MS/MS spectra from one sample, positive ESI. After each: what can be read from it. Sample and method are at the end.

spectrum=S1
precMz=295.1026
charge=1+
Masse 57.034, Int. 21 <C3H5O+>
Masse 59.050, Int. 53 <C3H7O+>
Masse 69.034, Int. 100 <C4H5O+>
Masse 81.034, Int. 20 <C5H5O+>
Masse 85.029, Int. 61 <C4H5O2+>
Masse 87.045, Int. 33 <C4H7O2+>
Masse 97.029, Int. 60 <C5H5O2+ (C6H14O7 lost)>
Masse 99.045, Int. 17 <C5H7O2+ (C6H12O7 lost)>
Masse 103.039, Int. 14 <C4H7O3+ (C7H12O6 lost)>
Masse 115.039, Int. 48 <C5H7O3+ (C6H12O6 lost)>
Masse 117.055, Int. 12 <C5H9O3+ (C6H10O6 lost)>
Masse 127.039, Int. 18 <C6H7O3+ (C5H12O6 lost)>
Masse 133.050, Int. 52 <C5H9O4+ (C6H10O5 lost)>
Masse 145.050, Int. 27 <C6H9O4+ (C5H10O5 lost)>
Annotation: Ion formula C11H19O9+; adduct and structure open. Estimated probability 1.00. CE 27.5.

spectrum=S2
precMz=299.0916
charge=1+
Masse 107.050, Int. 2 <C7H7O+ (C10H8O4 lost)>
Masse 135.044, Int. 1
Masse 137.060, Int. 2 <C8H9O2+ (C9H6O3 lost)>
Masse 147.044, Int. 3 <C9H7O2+ (C8H8O3 lost)>
Masse 177.055, Int. 4 <C10H9O3+ (C7H6O2 lost)>
Masse 241.050, Int. 2 <C14H9O4+ (C3H6O lost)>
Masse 256.073, Int. 2
Masse 267.065, Int. 1
Masse 268.036, Int. 2
Masse 269.046, Int. 1
Masse 283.060, Int. 47 <C16H11O5+ (CH4 lost)>
Masse 284.068, Int. 12 <C16H12O5+•>
Masse 299.092, Int. 100 <precursor>
Annotation: Likely formula C17H14O5 ([M+H]+, ion C17H15O5+). Estimated probability 0.85. CE 27.5.

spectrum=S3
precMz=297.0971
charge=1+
Masse 53.039, Int. 5 <C4H5+>
Masse 83.050, Int. 5 <C5H7O+>
Masse 95.050, Int. 10 <C6H7O+>
Masse 105.034, Int. 100 <C7H5O+ (C7H12O6 lost)>
Masse 111.045, Int. 7 <C6H7O2+ (C8H10O5 lost)>
Masse 123.045, Int. 4
Masse 129.055, Int. 5 <C6H9O3+ (C8H8O4 lost)>
Masse 139.039, Int. 4
Masse 157.050, Int. 3
Masse 279.086, Int. 4 <C14H15O6+ (H2O lost)>
Annotation: Ion formula C14H17O7+; adduct and structure open. Estimated probability 1.00. CE 27.5.

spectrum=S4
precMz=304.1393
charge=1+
Masse 60.045, Int. 6 <C2H6NO+>
Masse 69.034, Int. 12 <C4H5O+>
Masse 69.071, Int. 34 <C5H9+>
Masse 71.086, Int. 19 <C5H11+>
Masse 85.029, Int. 55 <C4H5O2+>
Masse 97.029, Int. 36 <C5H5O2+>
Masse 109.029, Int. 10 <C6H5O2+ (C7H17NO5 lost)>
Masse 114.092, Int. 19 <C6H12NO+ (C7H10O6 lost)>
Masse 127.039, Int. 12 <C6H7O3+ (C7H15NO4 lost)>
Masse 142.086, Int. 100 <C7H12NO2+ (C6H10O5 lost)>
Masse 145.050, Int. 8 <C6H9O4+ (C7H13NO3 lost)>
Masse 184.097, Int. 66 <C9H14NO3+ (C4H8O4 lost)>
Masse 208.097, Int. 15 <C11H14NO3+ (C2H8O4 lost)>
Masse 250.108, Int. 8 <C13H16NO4+ (3 H2O lost)>
Annotation: Ion formula C13H22NO7+; adduct and structure open. Estimated probability 0.98. CE 27.5.

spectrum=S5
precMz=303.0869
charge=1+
Masse 95.050, Int. 54 <C6H7O+>
Masse 107.050, Int. 46 <C7H7O+ (C9H8O5 lost)>
Masse 120.058, Int. 5
Masse 121.029, Int. 13 <C7H5O2+ (C9H10O4 lost)>
Masse 123.045, Int. 90 <C7H7O2+ (C9H8O4 lost)>
Masse 137.060, Int. 11 <C8H9O2+ (C8H6O4 lost)>
Masse 149.024, Int. 28
Masse 168.006, Int. 8
Masse 181.050, Int. 18 <C9H9O4+ (C7H6O2 lost)>
Masse 183.029, Int. 11 <C8H7O5+ (C8H8O lost)>
Masse 209.045, Int. 29 <C10H9O5+ (C6H6O lost)>
Masse 253.050, Int. 8
Masse 285.076, Int. 6 <C16H13O5+ (H2O lost)>
Masse 303.086, Int. 100 <precursor>
Annotation: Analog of Dihydrodaidzein (O=C1c2ccc(O)cc2OCC1c1ccc(O)cc1); mass difference +46.0055, +CH2O2. Ion C16H15O6+, neutral C16H14O6. Treat the relationship as a lead only. CE 27.5.

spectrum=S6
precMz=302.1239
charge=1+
Masse 67.055, Int. 28 <C5H7+>
Masse 69.034, Int. 14 <C4H5O+>
Masse 69.071, Int. 8 <C5H9+>
Masse 85.029, Int. 33 <C4H5O2+>
Masse 95.050, Int. 46 <C6H7O+>
Masse 97.029, Int. 31 <C5H5O2+>
Masse 109.029, Int. 6 <C6H5O2+ (C7H15NO5 lost)>
Masse 112.076, Int. 31 <C6H10NO+ (C7H10O6 lost)>
Masse 127.039, Int. 6 <C6H7O3+ (C7H13NO4 lost)>
Masse 140.071, Int. 100 <C7H10NO2+ (C6H10O5 lost)>
Masse 154.087, Int. 5 <C8H12NO2+ (C5H8O5 lost)>
Masse 182.081, Int. 55 <C9H12NO3+ (C4H8O4 lost)>
Masse 206.081, Int. 13 <C11H12NO3+ (C2H8O4 lost)>
Masse 248.092, Int. 6 <C13H14NO4+ (3 H2O lost)>
Annotation: Ion formula C13H20NO7+; adduct and structure open. Estimated probability 1.00. CE 27.5.

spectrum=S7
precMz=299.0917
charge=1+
Masse 167.086, Int. 17 <C13H11+ (C4H4O5 lost)>
Masse 179.086, Int. 30 <C14H11+ (C3H4O5 lost)>
Masse 188.083, Int. 52 <C12H12O2+•>
Masse 195.081, Int. 22 <C14H11O+ (C3H4O4 lost)>
Masse 207.081, Int. 29 <C15H11O+ (C2H4O4 lost)>
Masse 210.068, Int. 20 <C14H10O2+•>
Masse 211.076, Int. 25 <C14H11O2+ (C3H4O3 lost)>
Masse 213.091, Int. 24 <C14H13O2+ (C3H2O3 lost)>
Masse 225.091, Int. 100 <C15H13O2+ (C2H2O3 lost)>
Masse 239.071, Int. 18 <C15H11O3+ (C2H4O2 lost)>
Masse 253.086, Int. 27 <C16H13O3+ (CH2O2 lost)>
Masse 257.081, Int. 20 <C15H13O4+ (C2H2O lost)>
Masse 281.081, Int. 23 <C17H13O4+ (H2O lost)>
Masse 299.091, Int. 48 <precursor>
Annotation: Ion formula C17H15O5+; adduct and structure open. Estimated probability 1.00. CE 27.5.

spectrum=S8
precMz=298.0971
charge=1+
Masse 61.012, Int. 5 <C2H5S+>
Masse 136.062, Int. 100 <C5H6N5+ protonated adenine>
Masse 298.097, Int. 6 <precursor>
Annotation: Level 2: 5'-methylthioadenosine | C11H15N5O3S | [M+H]+ | CSCC1OC(n2cnc3c(N)ncnc32)C(O)C1O. Class: 5-deoxyribonucleosides. CE 27.5.

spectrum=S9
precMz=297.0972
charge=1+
Masse 53.040, Int. 5 <C4H5+>
Masse 79.055, Int. 4
Masse 83.050, Int. 4 <C5H7O+>
Masse 95.050, Int. 9 <C6H7O+>
Masse 105.034, Int. 100 <C7H5O+ (C7H12O6 lost)>
Masse 111.045, Int. 7 <C6H7O2+ (C8H10O5 lost)>
Masse 123.044, Int. 4
Masse 129.055, Int. 5 <C6H9O3+ (C8H8O4 lost)>
Masse 139.039, Int. 4
Masse 279.087, Int. 5 <C14H15O6+ (H2O lost)>
Annotation: Ion formula C14H17O7+; adduct and structure open. Estimated probability 1.00. CE 27.5.

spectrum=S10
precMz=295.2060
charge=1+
Masse 67.055, Int. 57 <C5H7+>
Masse 79.055, Int. 49 <C6H7+>
Masse 81.071, Int. 81 <C6H9+>
Masse 91.055, Int. 58 <C7H7+>
Masse 93.071, Int. 87 <C7H9+>
Masse 95.086, Int. 70 <C7H11+>
Masse 105.070, Int. 84 <C8H9+ (C13H18O lost)>
Masse 107.086, Int. 48 <C8H11+ (C13H16O lost)>
Masse 119.086, Int. 89 <C9H11+ (C12H16O lost)>
Masse 131.086, Int. 51 <C10H11+ (C11H16O lost)>
Masse 133.101, Int. 92 <C10H13+ (C11H14O lost)>
Masse 145.101, Int. 49 <C11H13+ (C10H14O lost)>
Masse 173.133, Int. 100 <C13H17+ (C8H10O lost)>
Masse 277.217, Int. 61
Annotation: Ion formula C21H27O+; adduct and structure open. Estimated probability 1.00. CE 27.5.

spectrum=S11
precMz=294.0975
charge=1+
Masse 91.055, Int. 9 <C7H7+>
Masse 119.050, Int. 23 <C8H7O+ (C6H9NO5 lost)>
Masse 147.044, Int. 100 <C9H7O2+ (C5H9NO4 lost)>
Annotation: Ion formula C14H16NO6+; adduct and structure open. Class: Cinnamic acids and derivatives. Estimated probability 1.00. CE 27.5.

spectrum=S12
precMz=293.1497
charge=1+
Masse 82.066, Int. 28 <C5H8N+>
Masse 100.076, Int. 100 <C5H10NO+ (C10H11NO3 lost)>
Masse 147.044, Int. 4
Masse 293.150, Int. 32 <precursor>
Annotation: Likely formula C15H20N2O4 ([M+H]+, ion C15H21N2O4+). Estimated probability 0.98. CE 27.5.
Possible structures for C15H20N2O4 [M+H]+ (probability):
  CN1CC(O)CC1C(=O)NC(Cc1ccccc1)C(=O)O (in silico) (23%)
  other (77%)

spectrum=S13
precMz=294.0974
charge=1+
Masse 91.055, Int. 11 <C7H7+>
Masse 119.049, Int. 27 <C8H7O+ (C6H9NO5 lost)>
Masse 147.044, Int. 100 <C9H7O2+ (C5H9NO4 lost)>
Annotation: Ion formula C14H16NO6+; adduct and structure open. Class: Cinnamic acids and derivatives. Estimated probability 1.00. CE 27.5.

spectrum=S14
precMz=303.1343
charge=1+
Masse 81.071, Int. 5 <C6H9+>
Masse 105.070, Int. 4 <C8H9+ (C8H10N2O4 lost)>
Masse 137.060, Int. 9 <C8H9O2+ (C8H10N2O2 lost)>
Masse 138.055, Int. 24 <C7H8NO2+ (C9H11NO2 lost)>
Masse 138.091, Int. 11 <C8H12NO+ (C8H7NO3 lost)>
Masse 166.050, Int. 40 <C8H8NO3+ (C8H11NO lost)>
Masse 219.065, Int. 5 <C12H11O4+ (C4H8N2 lost)>
Masse 257.129, Int. 12 <C15H17N2O2+ (CH2O2 lost)>
Masse 272.116, Int. 12 <C15H16N2O3+•>
Masse 274.095, Int. 7 <C14H14N2O4+•>
Masse 275.139, Int. 6 <C15H19N2O3+ (CO lost)>
Masse 285.124, Int. 18 <C16H17N2O3+ (H2O lost)>
Masse 288.053, Int. 5
Masse 303.134, Int. 100 <precursor>
Annotation: Likely formula C16H18N2O4 ([M+H]+, ion C16H19N2O4+). Estimated probability 0.81. CE 27.5.

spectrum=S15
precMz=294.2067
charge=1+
Masse 122.037, Int. 6
Masse 137.060, Int. 100 <C8H9O2+ (C9H19NO lost)>
Annotation: Ion formula C17H28NO3+; adduct and structure open. Class: Phenols. Estimated probability 1.00. CE 27.5.

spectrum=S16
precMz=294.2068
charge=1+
Masse 122.037, Int. 6
Masse 137.060, Int. 100 <C8H9O2+ (C9H19NO lost)>
Annotation: Ion formula C17H28NO3+; adduct and structure open. Class: Phenols. Estimated probability 1.00. CE 27.5.

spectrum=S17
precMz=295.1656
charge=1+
Masse 79.055, Int. 3
Masse 81.058, Int. 4
Masse 96.081, Int. 16 <C6H10N+ (C9H13NO4 lost)>
Masse 112.076, Int. 4
Masse 124.076, Int. 100 <C7H10NO+ (C8H13NO3 lost)>
Masse 172.097, Int. 4 <C8H14NO3+ (C7H9NO lost)>
Masse 259.145, Int. 4
Masse 277.155, Int. 6 <C15H21N2O3+ (H2O lost)>
Masse 295.166, Int. 6 <precursor>
Annotation: Ion formula C15H23N2O4+; adduct and structure open. Estimated probability 1.00. CE 27.5.

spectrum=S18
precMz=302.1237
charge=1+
Masse 72.082, Int. 16 <C4H10N+>
Masse 85.029, Int. 99 <C4H5O2+>
Masse 97.029, Int. 45 <C5H5O2+>
Masse 108.081, Int. 14 <C7H10N+ (C6H10O7 lost)>
Masse 127.039, Int. 17 <C6H7O3+ (C7H13NO4 lost)>
Masse 136.076, Int. 19 <C8H10NO+ (C5H10O6 lost)>
Masse 140.071, Int. 50 <C7H10NO2+ (C6H10O5 lost)>
Masse 145.050, Int. 15 <C6H9O4+ (C7H11NO3 lost)>
Masse 152.071, Int. 20 <C8H10NO2+ (C5H10O5 lost)>
Masse 164.071, Int. 26 <C9H10NO2+ (C4H10O5 lost)>
Masse 178.087, Int. 19 <C10H12NO2+ (C3H8O5 lost)>
Masse 182.081, Int. 100 <C9H12NO3+ (C4H8O4 lost)>
Masse 206.081, Int. 44 <C11H12NO3+ (C2H8O4 lost)>
Masse 287.051, Int. 23
Annotation: Likely formula C13H19NO7 ([M+H]+, ion C13H20NO7+). Estimated probability 0.97. CE 27.5.
Possible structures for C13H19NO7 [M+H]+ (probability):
  CCC1=C(C)C(=O)N(C2OC(CO)C(O)C(O)C2O)C1=O (35%)
  other (65%)

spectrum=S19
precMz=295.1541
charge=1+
Masse 55.055, Int. 5 <C4H7+>
Masse 57.071, Int. 17 <C4H9+>
Masse 121.029, Int. 4 <C7H5O2+ (C9H18O3 lost)>
Masse 149.023, Int. 100 <C8H5O3+ (C8H18O2 lost)>
Masse 175.076, Int. 4 <C11H11O2+ (C5H12O3 lost)>
Masse 203.071, Int. 5
Masse 277.144, Int. 3
Annotation: Likely formula C16H22O5 ([M+H]+, ion C16H23O5+). Class: Benzene and substituted derivatives. Estimated probability 0.99. CE 27.5.

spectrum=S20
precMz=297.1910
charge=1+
Masse 59.050, Int. 12 <C3H7O+>
Masse 89.060, Int. 100 <C4H9O2+>
Masse 107.086, Int. 3
Masse 133.086, Int. 50 <C6H13O3+ (C7H16O4 lost)>
Masse 151.097, Int. 4 <C6H15O4+ (C7H14O3 lost)>
Masse 177.113, Int. 8 <C8H17O4+ (C5H12O3 lost)>
Masse 195.122, Int. 4 <C8H19O5+ (C5H10O2 lost)>
Masse 239.149, Int. 27 <C10H23O6+ (C3H6O lost)>
Masse 297.191, Int. 3 <precursor>
Annotation: Likely formula C13H28O7 ([M+H]+, ion C13H29O7+). Class: Organooxygen compounds. Estimated probability 0.96. CE 27.5.
Possible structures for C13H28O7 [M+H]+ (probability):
  hexaethylene glycol monomethyl ether, COCCOCCOCCOCCOCCOCCO (19%)
  CC(CO)OCCOCCOCCOCCOCCO (in silico) (11%)
  OCCCOCCOCCOCCOCCOCCO (10%)
  CC(O)COCCOCCOCCOCCOCCO (9%)
  other (51%)
